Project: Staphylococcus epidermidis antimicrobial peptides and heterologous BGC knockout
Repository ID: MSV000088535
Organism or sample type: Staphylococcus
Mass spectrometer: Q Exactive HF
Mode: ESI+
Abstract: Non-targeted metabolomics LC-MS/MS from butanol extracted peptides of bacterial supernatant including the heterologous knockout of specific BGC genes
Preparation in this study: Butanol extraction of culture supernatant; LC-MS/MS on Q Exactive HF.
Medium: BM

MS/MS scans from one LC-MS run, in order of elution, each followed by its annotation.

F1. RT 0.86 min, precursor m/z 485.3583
1) 84.0811 [8.0] (C5H10N+)
2) 102.0916 [100.0] (C5H12NO+)
3) 128.1070 [7.1] (C7H14NO+)
4) 184.1691 [33.9] (C11H22NO+)
5) 202.1076 [8.1] (C9H16NO4+)
6) 219.0657 [14.6] (C12H11O4+)
7) 302.1979 [9.3] (C15H28NO5+)
8) 385.2664 [5.8]
9) 485.3564 [45.6] (C26H49N2O6+ (precursor))
Interpretation: Ion C26H49N2O6+, likely [M+H]+ of C26H48N2O6; structure open. Class: Piperidines. (p = 0.97).
Candidates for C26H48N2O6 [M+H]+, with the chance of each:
49% CC1(C)CC(OC(=O)CCC(=O)OC2CC(C)(C)N(CCO)C(C)(C)C2)CC(C)(C)N1CCO
5% CCON1C(C)(C)CC(OC(=O)CCC(=O)OC2CC(C)(C)N(OCC)C(C)(C)C2)CC1(C)C
46% none of these

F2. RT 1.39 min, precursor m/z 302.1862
1) 84.0813 [16.0] (C5H10N+)
2) 120.0813 [7.4] (C8H10N+)
3) 129.1025 [4.8] (C6H13N2O+)
4) 146.0965 [33.5] (C10H12N+)
5) 155.1179 [100.0] (C8H15N2O+)
6) 175.0869 [5.0] (C10H11N2O+)
7) 219.0969 [6.1]
8) 284.1108 [6.5]
9) 284.1415 [5.0]
10) 302.1866 [9.2] (C17H24N3O2+ (precursor))
Interpretation: Formula only (level 4): C17H23N3O2, [M+H]+.

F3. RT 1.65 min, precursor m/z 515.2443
1) 115.0701 [3.0]
2) 136.0628 [5.1]
3) 217.0281 [21.7]
4) 303.3278 [6.7]
5) 323.0739 [3.1] (C17H9F2N4O+)
6) 323.1196 [5.3]
7) 341.0846 [7.7] (C17H11F2N4O2+)
8) 348.9725 [3.6]
9) 423.2349 [3.9]
10) 451.2321 [6.8] (C21H27N10O2+ (loss of C2H2F2))
11) 469.2382 [8.5] (C22H27F2N10+ (loss of CH2O2))
12) 479.2210 [4.1] (C23H26FN9O2+•)
13) 497.2339 [22.5] (C23H27F2N10O+ (loss of H2O))
14) 501.2258 [3.6]
15) 515.2455 [100.0] (C23H29F2N10O2+ (precursor))
Interpretation: Best formula C23H28F2N10O2 as [M+H]+; not identified further.

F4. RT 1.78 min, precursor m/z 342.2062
1) 91.0546 [5.9] (C7H7+)
2) 119.0494 [9.8] (C8H7O+)
3) 123.0442 [24.0] (C7H7O2+)
4) 136.0618 [58.3]
5) 147.0443 [13.9] (C9H7O2+)
6) 165.0547 [10.8] (C9H9O3+)
7) 178.1590 [100.0] (C12H20N+)
8) 218.1677 [5.2]
9) 229.1339 [4.4]
10) 310.1662 [6.5]
11) 319.0724 [14.9]
12) 342.2070 [79.8] (C21H28NO3+ (precursor))
Interpretation: The ion is C21H28NO3+. (p = 0.98)

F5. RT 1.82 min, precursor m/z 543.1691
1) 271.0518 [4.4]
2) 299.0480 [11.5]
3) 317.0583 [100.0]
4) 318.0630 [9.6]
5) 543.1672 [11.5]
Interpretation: Formula C23H25F3N4O8 ([M+H]+), rings plus double bonds: 12. No structure assigned.

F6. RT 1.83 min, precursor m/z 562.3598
1) 72.0813 [100.0] (C4H10N+)
2) 166.0851 [4.4]
3) 171.1491 [69.5] (C9H19N2O+)
4) 199.1440 [86.8] (C10H19N2O2+)
5) 219.1088 [13.5] (C7H15N4O4+)
6) 231.2002 [4.1]
7) 253.1909 [4.1] (C14H25N2O2+)
8) 298.2128 [21.8] (C15H28N3O3+)
9) 303.3377 [4.8]
10) 317.0574 [5.1]
Interpretation: Ion C29H48N5O6+, likely [M+H]+ of C29H47N5O6; structure open. (p = 0.99).
Candidates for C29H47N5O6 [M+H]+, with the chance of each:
27% CC(C)C(N)C(=O)NC(C(=O)NC(C(=O)NC(C(=O)NC(C=O)Cc1ccc(O)cc1)C(C)C)C(C)C)C(C)C
11% CC(C)C(N)C(=O)NC(C(=O)NC(C(=O)NC(C(=O)NC(Cc1ccccc1)C(=O)O)C(C)C)C(C)C)C(C)C (in silico)
62% none of these

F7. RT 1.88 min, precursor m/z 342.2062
1) 91.0548 [5.8] (C7H7+)
2) 119.0495 [11.7] (C8H7O+)
3) 123.0443 [20.7] (C7H7O2+)
4) 136.0619 [54.7]
5) 147.0441 [12.9] (C9H7O2+)
6) 165.0546 [8.6] (C9H9O3+)
7) 178.1590 [100.0] (C12H20N+)
8) 310.1661 [6.3]
9) 319.0715 [11.7]
10) 342.2073 [68.4] (C21H28NO3+ (precursor))
Interpretation: The ion is C21H28NO3+. (p = 0.98)

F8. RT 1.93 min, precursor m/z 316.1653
1) 86.0970 [24.1] (C5H12N+)
2) 121.0651 [13.7]
3) 127.1232 [12.8] (C7H15N2+)
4) 130.0654 [35.9] (C9H8N+)
5) 134.0601 [16.8] (C8H8NO+)
6) 146.0601 [28.3] (C9H8NO+)
7) 155.1177 [26.2] (C8H15N2O+)
8) 157.0760 [37.2] (C10H9N2+)
9) 158.0602 [33.4] (C10H8NO+)
10) 169.1336 [10.8]
11) 171.1127 [50.3] (C8H15N2O2+)
12) 174.1277 [9.0]
13) 175.0866 [68.0] (C10H11N2O+)
14) 183.1130 [21.6] (C9H15N2O2+)
15) 185.0708 [6.0] (C11H9N2O+)
16) 207.9917 [6.4]
17) 219.1037 [10.2]
18) 243.1489 [32.0] (C15H19N2O+ (loss of C2H3NO2))
19) 270.1600 [34.5] (C16H20N3O+ (loss of CH2O2))
20) 288.1708 [9.5] (C16H22N3O2+ (loss of CO))
21) 298.1549 [100.0] (C17H20N3O2+ (loss of H2O))
22) 316.1653 [45.7] (C17H22N3O3+ (precursor))
Interpretation: Level 2: C17H21N3O3 | [M+H]+ | CC(C)CC1NC(=O)C2CC3(O)c4ccccc4NC3N2C1=O A positional isomer or stereoisomer could give the same spectrum.
